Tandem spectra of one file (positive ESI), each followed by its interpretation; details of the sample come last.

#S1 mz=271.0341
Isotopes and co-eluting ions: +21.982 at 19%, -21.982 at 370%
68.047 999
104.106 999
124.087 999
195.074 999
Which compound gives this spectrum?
C8H12N2NaO5S+; most likely C8H12N2O5S as [M+Na]+. No structure assigned. Class: Carboxylic acids and derivatives. This ion alone may not settle the call. Confidence 0.91. Elutes at 6.3 min.
Fragment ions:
- 195.074: C7H12N2NaO3+
- 68.047: C2H7NNa+

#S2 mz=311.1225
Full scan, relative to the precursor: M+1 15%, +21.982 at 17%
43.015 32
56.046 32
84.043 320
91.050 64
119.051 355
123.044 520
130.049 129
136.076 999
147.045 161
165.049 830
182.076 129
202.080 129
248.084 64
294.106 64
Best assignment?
[M+H]+ of Glutamyltyrosine (C14H18N2O6); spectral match. NC(CCC(=O)NC(Cc1ccc(O)cc1)C(=O)O)C(=O)O The isomer alpha-Glutamyl-Tyrosine (NC(CCC(=O)O)C(=O)NC(Cc1ccc(O)cc1)C(=O)O) fits about as well. Elutes at 6.3 min.
Fragment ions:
- 165.049: C4H9N2O5+
- 147.045: C9H7O2+
- 136.076: C8H10NO+
- 130.049: C5H8NO3+
- 123.044: C7H7O2+
- 91.050: C2H7N2O2+
- 84.043: C4H6NO+

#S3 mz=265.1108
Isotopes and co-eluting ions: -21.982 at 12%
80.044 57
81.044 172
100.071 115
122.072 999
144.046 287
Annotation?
Ion formula C12H17N4OS+; adduct and structure open. Confidence 1.00. Elutes at 6.3 min.
Fragment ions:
- 122.072: C6H8N3+
- 81.044: C4H5N2+

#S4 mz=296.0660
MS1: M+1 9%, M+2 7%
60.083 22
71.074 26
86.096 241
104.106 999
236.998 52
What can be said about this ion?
[M+K]+ of C8H20NO6P: Glycero-3-phosphocholine, C[N+](C)(C)CCOP(=O)([O-])OCC(O)CO. Class: Glycerophospholipids. Confidence 0.95. Elutes at 6.3 min.
Fragment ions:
- 104.106: C5H14NO+ choline
- 86.096: C5H12N+
Ranked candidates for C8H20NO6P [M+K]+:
- 95% Glycero-3-phosphocholine, C[N+](C)(C)CCOP(=O)([O-])OCC(O)CO
- 5% other

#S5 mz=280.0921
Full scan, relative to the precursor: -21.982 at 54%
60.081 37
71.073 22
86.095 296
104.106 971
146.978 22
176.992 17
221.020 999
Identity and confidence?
Putatively Glycero-3-phosphocholine (C8H20NO6P, [M+Na]+): C[N+](C)(C)CCOP(=O)([O-])OCC(O)CO. Belongs to Lipids and lipid-like molecules > Glycerophospholipids. Elutes at 6.4 min.
Fragment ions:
- 221.020: C5H11NaO6P+
- 176.992: C3H7NaO5P+
- 104.106: C5H14NO+ choline
- 60.081: C3H10N+ protonated trimethylamine

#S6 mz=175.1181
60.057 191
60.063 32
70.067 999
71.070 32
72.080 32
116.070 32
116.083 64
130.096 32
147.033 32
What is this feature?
Putatively Arginine (C6H14N4O2, [M+H]+): N=C(N)NCCCC(N)C(=O)O. (Organic acids and derivatives > Carboxylic acids and derivatives). Elutes at 6.4 min.
Fragment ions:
- 116.070: C5H10NO2+
- 72.080: C4H10N+

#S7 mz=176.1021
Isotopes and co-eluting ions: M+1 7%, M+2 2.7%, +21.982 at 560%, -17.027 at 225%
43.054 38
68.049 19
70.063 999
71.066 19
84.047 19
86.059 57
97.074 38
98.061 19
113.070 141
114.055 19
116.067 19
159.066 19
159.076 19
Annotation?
[M+H]+, C6H13N3O3, NC(=O)NCCCC(N)C(=O)O, Citrulline [level 2]. Elutes at 6.4 min.
Fragment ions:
- 159.076: C6H11N2O3+
- 114.055: C5H8NO2+
- 113.070: C5H9N2O+
- 86.059: C4H8NO+
- 43.054: C3H7+

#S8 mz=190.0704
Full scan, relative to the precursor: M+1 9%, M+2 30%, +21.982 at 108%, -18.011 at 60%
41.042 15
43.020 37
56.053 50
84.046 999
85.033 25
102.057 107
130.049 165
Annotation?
C7H12NO5+; most likely C7H11NO5 as [M+H]+. No structure assigned. Class: Carboxylic acids and derivatives. Confidence 0.98. Elutes at 6.6 min.
Fragment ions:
- 130.049: C5H8NO3+
- 84.046: C4H6NO+
Ranked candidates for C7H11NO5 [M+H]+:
- 48% N-acetyl-dl-glutamic acid, CC(=O)NC(CCC(=O)O)C(=O)O
- 52% other

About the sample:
Source: Homo sapiens
Acquired on: ABI Sciex 6600 TripleTOF
Study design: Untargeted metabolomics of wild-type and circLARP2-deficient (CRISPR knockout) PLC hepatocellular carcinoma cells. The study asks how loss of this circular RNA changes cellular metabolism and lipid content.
Sample metadata: material: Cultured cells; genotype: circLARP2 knockout; strain: PLC/PRF/5 (PLC) hepatocellular carcinoma cell line; chromatography: HILIC; ACQUITY UPLC BEH Amide (100 x 2.1mm,1.7um)
Project: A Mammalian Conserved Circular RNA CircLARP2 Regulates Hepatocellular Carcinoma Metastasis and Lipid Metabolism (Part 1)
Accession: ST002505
